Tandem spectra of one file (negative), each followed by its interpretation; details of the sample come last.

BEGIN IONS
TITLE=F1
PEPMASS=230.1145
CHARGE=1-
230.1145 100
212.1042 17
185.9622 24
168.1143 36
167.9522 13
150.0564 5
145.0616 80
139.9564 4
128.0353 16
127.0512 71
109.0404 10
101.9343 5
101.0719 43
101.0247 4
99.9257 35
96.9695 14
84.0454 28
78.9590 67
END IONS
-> Likely formula C9H17N3O4 ([M-H]-, ion C9H16N3O4-). Class: Carboxylic acids and derivatives. Elutes at 9.8 min. Energy setting: 40.
Structure candidates for C9H17N3O4 [M-H]-, most likely first: 5-amino-2-(4-aminobutanoylamino)-5-oxopentanoic acid, NCCCC(=O)NC(CCC(N)=O)C(=O)O (in silico): 0.18; something else: 0.82
Peak assignments: 84.0454: C4H6NO-; 101.0247: C4H5O3-; 101.0719: C4H9N2O-; 109.0404: C5H5N2O-; 127.0512: C5H7N2O2-; 128.0353: C5H6NO3-; 145.0616: C5H9N2O3- (C4H7NO lost); 150.0564: C8H8NO2- (CH8N2O2 lost); 168.1143: C8H14N3O- (CH2O3 lost); 212.1042: C9H14N3O3- (H2O lost); 230.1145: precursor

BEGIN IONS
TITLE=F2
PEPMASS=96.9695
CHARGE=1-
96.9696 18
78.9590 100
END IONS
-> Composition H2O4P-; not identified further. May be an in-source fragment. Elutes at 9.8 min. Energy setting: 40.
Peak assignments: 78.9590: O3P- (H2O lost); 96.9696: precursor

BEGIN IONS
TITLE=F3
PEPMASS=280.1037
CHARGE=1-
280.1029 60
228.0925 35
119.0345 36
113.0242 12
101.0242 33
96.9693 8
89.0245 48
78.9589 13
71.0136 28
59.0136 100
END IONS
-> Composition C10H18NO8-; not identified further. Elutes at 9.8 min. Energy setting: 40.
Peak assignments: 59.0136: C2H3O2-; 71.0136: C3H3O2-; 89.0245: C3H5O3-; 101.0242: C4H5O3-; 113.0242: C5H5O3-; 119.0345: C4H7O4-; 280.1029: precursor

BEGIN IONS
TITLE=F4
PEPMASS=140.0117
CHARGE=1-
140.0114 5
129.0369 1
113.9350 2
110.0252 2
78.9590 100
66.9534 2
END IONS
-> Likely formula C2H8NO4P ([M-H]-, ion C2H7NO4P-). Elutes at 9.8 min. Energy setting: 40.
Peak assignments: 78.9590: O3P- (C2H7NO lost); 140.0114: precursor

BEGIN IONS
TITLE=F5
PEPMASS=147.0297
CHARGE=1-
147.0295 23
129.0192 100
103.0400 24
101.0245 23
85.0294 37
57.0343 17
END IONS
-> C5H8O5, seen as [M-H]-. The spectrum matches 2-Hydroxyglutaric acid, O=C(O)CCC(O)C(=O)O (MSI level 2). Ambiguous: 3-Hydroxyglutaric acid (O=C(O)CC(O)CC(=O)O) fits too. Class: Organic acids and derivatives / Hydroxy acids and derivatives. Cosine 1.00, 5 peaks. Elutes at 9.8 min. Energy setting: 40.
Peak assignments: 57.0343: C3H5O- (C2H2O4 lost); 85.0294: C4H5O2- (CH2O3 lost); 101.0245: C4H5O3- (CH2O2 lost); 103.0400: C4H7O3- (CO2 lost); 129.0192: C5H5O4- (H2O lost); 147.0295: precursor

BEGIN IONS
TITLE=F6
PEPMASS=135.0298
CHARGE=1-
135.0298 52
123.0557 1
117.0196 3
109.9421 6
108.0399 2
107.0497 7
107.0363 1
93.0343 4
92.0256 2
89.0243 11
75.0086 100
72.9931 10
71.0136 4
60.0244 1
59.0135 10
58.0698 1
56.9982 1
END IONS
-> Level 2: Threonic acid | C4H8O5 | [M-H]- | O=C(O)C(O)C(O)CO. Class: Organic oxygen compounds / Organooxygen compounds. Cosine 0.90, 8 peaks. Elutes at 9.8 min. Energy setting: 40.
Peak assignments: 56.9982: C2HO2- (C2H6O3 lost); 59.0135: C2H3O2- acetate or sugar cross-ring ion; 71.0136: C3H3O2- (CH2O2 + H2O lost); 72.9931: C2HO3- (C2H6O2 lost); 75.0086: C2H3O3- (C2H4O2 lost); 89.0243: C3H5O3- (CH2O2 lost); 117.0196: C4H5O4- (H2O lost); 135.0298: precursor

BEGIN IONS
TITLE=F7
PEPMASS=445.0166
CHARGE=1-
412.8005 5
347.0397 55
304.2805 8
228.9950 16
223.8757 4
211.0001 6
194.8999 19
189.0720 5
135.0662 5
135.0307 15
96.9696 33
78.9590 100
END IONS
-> Composition C10H15N4O12P2-; not identified further. Class: Purine nucleotides. Elutes at 9.9 min. Energy setting: 40.
Peak assignments: 78.9590: O3P-; 96.9696: H2O4P-; 135.0662: C5H11O4-; 347.0397: C10H12N4O8P- (H3PO4 lost)

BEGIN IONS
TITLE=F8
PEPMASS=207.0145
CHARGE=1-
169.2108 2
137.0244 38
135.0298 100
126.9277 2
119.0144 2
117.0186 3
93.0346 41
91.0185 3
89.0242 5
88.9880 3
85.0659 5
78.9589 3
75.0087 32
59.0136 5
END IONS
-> Likely formula C6H8O8 ([M-H]-, ion C6H7O8-). Elutes at 9.9 min. Energy setting: 40.
Structure candidates for C6H8O8 [M-H]-, most likely first: 3,4-dihydroxy-2-oxalooxybutanoic acid, O=C(O)C(=O)OC(C(=O)O)C(O)CO: 0.26; something else: 0.74
Peak assignments: 59.0136: C2H3O2-; 75.0087: C2H3O3-; 89.0242: C3H5O3-; 135.0298: C4H7O5- (C2O3 lost)

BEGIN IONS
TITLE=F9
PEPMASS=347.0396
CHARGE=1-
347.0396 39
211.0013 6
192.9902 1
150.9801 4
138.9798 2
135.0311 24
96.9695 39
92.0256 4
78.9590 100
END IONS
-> C10H13N4O8P, seen as [M-H]-. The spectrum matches Inosine-5'-monophosphate, O=c1[nH]cnc2c1ncn2C1OC(COP(=O)(O)O)C(O)C1O (MSI level 2). Compound class: Purine nucleotides. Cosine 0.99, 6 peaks. May be an in-source fragment of F7. Elutes at 9.9 min. Energy setting: 40.
Peak assignments: 78.9590: O3P- metaphosphate; 92.0256: C4H2N3-; 96.9695: H2O4P- dihydrogen phosphate; 135.0311: C5H3N4O- from *n1cnc2c(=O)[nH]cnc21; 150.9801: C3H4O5P-; 211.0013: C5H8O7P- from *C1OC(COP(=O)(O)O)C(O)C1O; 347.0396: precursor

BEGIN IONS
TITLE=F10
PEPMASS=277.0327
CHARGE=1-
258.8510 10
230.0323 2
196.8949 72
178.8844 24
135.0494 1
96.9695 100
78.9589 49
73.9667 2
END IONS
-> Composition C6H14O10P-; not identified further. Class: Organic phosphoric acids and derivatives. Elutes at 10.0 min. Energy setting: 40.
Peak assignments: 78.9589: O3P-; 96.9695: H2O4P-

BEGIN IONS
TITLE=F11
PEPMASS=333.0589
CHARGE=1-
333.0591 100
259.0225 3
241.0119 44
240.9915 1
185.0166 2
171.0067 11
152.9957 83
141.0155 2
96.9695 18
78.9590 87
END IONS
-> Likely formula C9H19O11P ([M-H]-, ion C9H18O11P-). Class: Glycerophospholipids. Elutes at 10.0 min. Energy setting: 40.
Structure candidates for C9H19O11P [M-H]-, most likely first: Glycerylphosphoinositol, O=P(O)(OCC(O)CO)OC1C(O)C(O)C(O)C(O)C1O: 0.49; O=P(O)(OCC(O)CO)OC1OC(CO)C(O)C(O)C1O: 0.07; O=P(O)(OC(CO)CO)OC1C(O)C(O)C(O)C(O)C1O (in silico): 0.03; something else: 0.41
Peak assignments: 78.9590: O3P-; 96.9695: H2O4P-; 152.9957: C3H6O5P-; 171.0067: C3H8O6P-; 241.0119: C6H10O8P- (C3H8O3 lost); 333.0591: precursor

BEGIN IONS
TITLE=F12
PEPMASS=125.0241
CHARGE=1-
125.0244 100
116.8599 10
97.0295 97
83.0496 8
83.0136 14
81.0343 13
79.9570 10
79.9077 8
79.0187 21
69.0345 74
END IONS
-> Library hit: 1,2,4-benzenetriol; C6H6O3; [M-H]-; Oc1ccc(O)c(O)c1. The isomer Pyrogallol (Oc1cccc(O)c1O) fits about as well. Belongs to Benzenoids > Phenols. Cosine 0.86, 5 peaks. Elutes at 10.0 min. Energy setting: 40.
Peak assignments: 69.0345: C4H5O- (C2O2 lost); 79.0187: C5H3O- (CH2O2 lost); 81.0343: C5H5O- (CO2 lost); 83.0136: C4H3O2- (C2H2O lost); 97.0295: C5H5O2- (CO lost); 125.0244: precursor

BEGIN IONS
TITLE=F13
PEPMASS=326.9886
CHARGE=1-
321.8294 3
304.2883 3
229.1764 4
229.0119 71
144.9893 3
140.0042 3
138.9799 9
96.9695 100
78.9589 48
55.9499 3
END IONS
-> Composition C5H13O12P2-; not identified further. Elutes at 10.0 min. Energy setting: 40.
Peak assignments: 78.9589: O3P-; 96.9695: H2O4P-; 138.9799: C2H4O5P-; 229.0119: C5H10O8P- (H3PO4 lost)

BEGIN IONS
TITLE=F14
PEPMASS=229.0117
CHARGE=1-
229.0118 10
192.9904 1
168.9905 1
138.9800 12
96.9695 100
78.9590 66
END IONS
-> Composition C5H10O8P-; not identified further. Elutes at 10.1 min. Energy setting: 40.
Peak assignments: 78.9590: O3P-; 96.9695: H2O4P-; 138.9800: C2H4O5P- (C3H6O3 lost); 229.0118: precursor

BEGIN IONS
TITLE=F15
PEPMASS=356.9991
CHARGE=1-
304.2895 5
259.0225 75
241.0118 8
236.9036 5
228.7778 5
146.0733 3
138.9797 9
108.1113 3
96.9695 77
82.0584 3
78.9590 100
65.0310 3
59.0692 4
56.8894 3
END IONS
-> Composition C6H15O13P2-; not identified further. Elutes at 10.1 min. Energy setting: 40.
Peak assignments: 78.9590: O3P-; 96.9695: H2O4P-; 138.9797: C2H4O5P-; 259.0225: C6H12O9P- (H3PO4 lost)

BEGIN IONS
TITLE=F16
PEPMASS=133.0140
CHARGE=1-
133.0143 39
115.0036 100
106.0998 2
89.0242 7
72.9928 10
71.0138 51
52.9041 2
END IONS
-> Composition C4H5O5-; not identified further. Class: Hydroxy acids and derivatives. Elutes at 10.2 min. Energy setting: 40.
Peak assignments: 71.0138: C3H3O2- (CH2O3 lost); 72.9928: C2HO3- (C2H4O2 lost); 89.0242: C3H5O3- (CO2 lost); 115.0036: C4H3O4- (H2O lost); 133.0143: precursor

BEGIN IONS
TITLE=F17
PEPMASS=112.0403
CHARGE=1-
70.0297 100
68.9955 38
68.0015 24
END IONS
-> Likely formula C5H7NO2 ([M-H]-, ion C5H6NO2-). Elutes at 10.2 min. Energy setting: 40.
Structure candidates for C5H7NO2 [M-H]-, most likely first: N-(1-hydroxyethenyl)prop-2-enamide, C=CC(=O)NC(=C)O: 0.19; Glutarimide, O=C1CCCC(=O)N1: 0.14; something else: 0.67
Peak assignments: 70.0297: C3H4NO- (C2H2O lost)

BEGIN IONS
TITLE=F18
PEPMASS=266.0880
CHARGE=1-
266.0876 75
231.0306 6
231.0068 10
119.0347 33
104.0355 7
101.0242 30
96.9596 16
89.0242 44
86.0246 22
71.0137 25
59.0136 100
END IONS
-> Composition C9H16NO8-; not identified further. Class: Organooxygen compounds. Elutes at 10.3 min. Energy setting: 40.
Peak assignments: 59.0136: C2H3O2-; 71.0137: C3H3O2-; 86.0246: C3H4NO2-; 89.0242: C3H5O3-; 101.0242: C4H5O3-; 104.0355: C3H6NO3-; 119.0347: C4H7O4-; 266.0876: precursor

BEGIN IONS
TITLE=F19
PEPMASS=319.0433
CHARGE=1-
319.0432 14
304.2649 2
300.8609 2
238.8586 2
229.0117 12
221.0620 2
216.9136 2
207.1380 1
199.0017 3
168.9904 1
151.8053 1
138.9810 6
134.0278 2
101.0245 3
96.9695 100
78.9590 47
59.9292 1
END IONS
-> Likely formula C8H17O11P ([M-H]-, ion C8H16O11P-). Class: Organooxygen compounds. Elutes at 10.3 min. Energy setting: 40.
Structure candidates for C8H17O11P [M-H]-, most likely first: O=C(C(O)C(O)COP(=O)(O)O)C(O)C(O)C(O)CO (in silico): 0.09; O=P(O)(O)OC1OC(C(O)C(O)CO)C(O)C(O)C1O: 0.04; something else: 0.87
Peak assignments: 78.9590: O3P-; 96.9695: H2O4P-; 138.9810: C2H4O5P-; 229.0117: C5H10O8P- (C3H6O3 lost); 319.0432: precursor

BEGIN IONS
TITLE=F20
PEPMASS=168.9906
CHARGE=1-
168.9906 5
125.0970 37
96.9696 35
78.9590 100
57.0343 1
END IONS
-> Likely formula C3H7O6P ([M-H]-, ion C3H6O6P-). Elutes at 10.3 min. Energy setting: 40.
Structure candidates for C3H7O6P [M-H]-, most likely first: Glyceraldehyde 3-phosphate, O=CC(O)COP(=O)(O)O: 0.35; something else: 0.65
Peak assignments: 78.9590: O3P- (C3H6O3 lost); 96.9696: H2O4P- (C3H4O2 lost); 168.9906: precursor

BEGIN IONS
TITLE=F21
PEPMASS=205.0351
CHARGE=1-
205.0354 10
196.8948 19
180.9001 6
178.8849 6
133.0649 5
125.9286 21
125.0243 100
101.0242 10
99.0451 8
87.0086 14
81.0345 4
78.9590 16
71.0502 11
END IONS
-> [M-H]- of C7H10O7. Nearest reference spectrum 2-methylcitrate, CC(C(=O)O)C(O)(CC(=O)O)C(=O)O; the fit is partial, so an isomer is as likely. Compound class: Organic acids and derivatives > Carboxylic acids and derivatives. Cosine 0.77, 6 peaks. Elutes at 10.3 min. Energy setting: 40.
Peak assignments: 71.0502: C4H7O-; 81.0345: C5H5O-; 87.0086: C3H3O3-; 99.0451: C5H7O2-; 101.0242: C4H5O3-; 125.0243: C6H5O3- (CH4O4 lost); 205.0354: precursor

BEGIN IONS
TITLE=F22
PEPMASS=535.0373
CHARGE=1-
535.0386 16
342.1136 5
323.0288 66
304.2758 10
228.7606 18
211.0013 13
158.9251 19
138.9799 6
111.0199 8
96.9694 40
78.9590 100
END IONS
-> [M-H]-, C14H22N2O16P2, O=c1ccn(C2OC(COP(=O)(O)OP(=O)(O)OC3OCC(O)C(O)C3O)C(O)C2O)c(=O)[nH]1, UDP-xylose [level 2] Stereochemistry is not determined. (Nucleosides, nucleotides, and analogues > Pyrimidine nucleotides). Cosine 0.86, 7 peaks. Elutes at 10.4 min. Energy setting: 40.
Peak assignments: 78.9590: O3P-; 96.9694: H2O4P-; 111.0199: C4H3N2O2-; 138.9799: C2H4O5P-; 211.0013: C5H8O7P-; 323.0288: C9H12N2O9P-; 535.0386: precursor

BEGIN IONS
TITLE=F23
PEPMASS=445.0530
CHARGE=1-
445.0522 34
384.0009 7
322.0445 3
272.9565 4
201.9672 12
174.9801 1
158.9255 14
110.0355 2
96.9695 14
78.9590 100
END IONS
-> [M-H]- of Cdp-ethanolamine (C11H20N4O11P2); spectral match. NCCOP(=O)(O)OP(=O)(O)OCC1OC(n2ccc(N)nc2=O)C(O)C1O. Class: Nucleosides, nucleotides, and analogues / Pyrimidine nucleotides. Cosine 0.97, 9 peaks. Elutes at 10.4 min. Energy setting: 40.
Peak assignments: 78.9590: O3P- metaphosphate; 96.9695: H2O4P- dihydrogen phosphate; 110.0355: C4H4N3O- from *n1ccc(N)nc1=O; 174.9801: C5H4O5P-; 201.9672: C2H6NO6P2-; 272.9565: C5H7O9P2-; 322.0445: C9H13N3O8P- from *OP(=O)(O)OCC1OC(n2ccc(N)nc2=O)C(O)C1O; 384.0009: C9H12N3O10P2- from *P(=O)(O)OP(=O)(O)OCC1OC(n2ccc(N)nc2=O)C(O)C1O; 445.0522: precursor

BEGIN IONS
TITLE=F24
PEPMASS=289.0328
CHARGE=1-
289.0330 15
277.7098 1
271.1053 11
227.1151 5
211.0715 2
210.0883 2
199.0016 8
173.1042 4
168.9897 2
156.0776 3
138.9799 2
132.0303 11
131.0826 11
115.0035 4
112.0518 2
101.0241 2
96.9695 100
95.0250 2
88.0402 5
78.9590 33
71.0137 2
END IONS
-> Likely formula C7H15O10P ([M-H]-, ion C7H14O10P-). Class: Organooxygen compounds. Elutes at 10.4 min. Energy setting: 40.
Structure candidates for C7H15O10P [M-H]-, most likely first: Sedoheptulose 7-phosphate, O=C(CO)C(O)C(O)C(O)C(O)COP(=O)(O)O: 0.49; O=P(O)(O)OCC1OC(O)(CO)C(O)C(O)C1O: 0.04; something else: 0.47
Peak assignments: 78.9590: O3P-; 96.9695: H2O4P-; 199.0016: C4H8O7P- (C3H6O3 lost); 289.0330: precursor

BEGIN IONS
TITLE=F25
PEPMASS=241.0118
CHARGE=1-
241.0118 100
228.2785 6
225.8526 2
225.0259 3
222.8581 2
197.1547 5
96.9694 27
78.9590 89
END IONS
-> Composition C6H10O8P-; not identified further. May be an in-source fragment. Elutes at 10.4 min. Energy setting: 40.
Peak assignments: 78.9590: O3P-; 96.9694: H2O4P-; 241.0118: precursor

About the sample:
Mass spectrometer: Thermo Q Exactive HF-X Orbitrap
Run type: pooled QC
Method: data-dependent MS/MS, negative mode
Sample: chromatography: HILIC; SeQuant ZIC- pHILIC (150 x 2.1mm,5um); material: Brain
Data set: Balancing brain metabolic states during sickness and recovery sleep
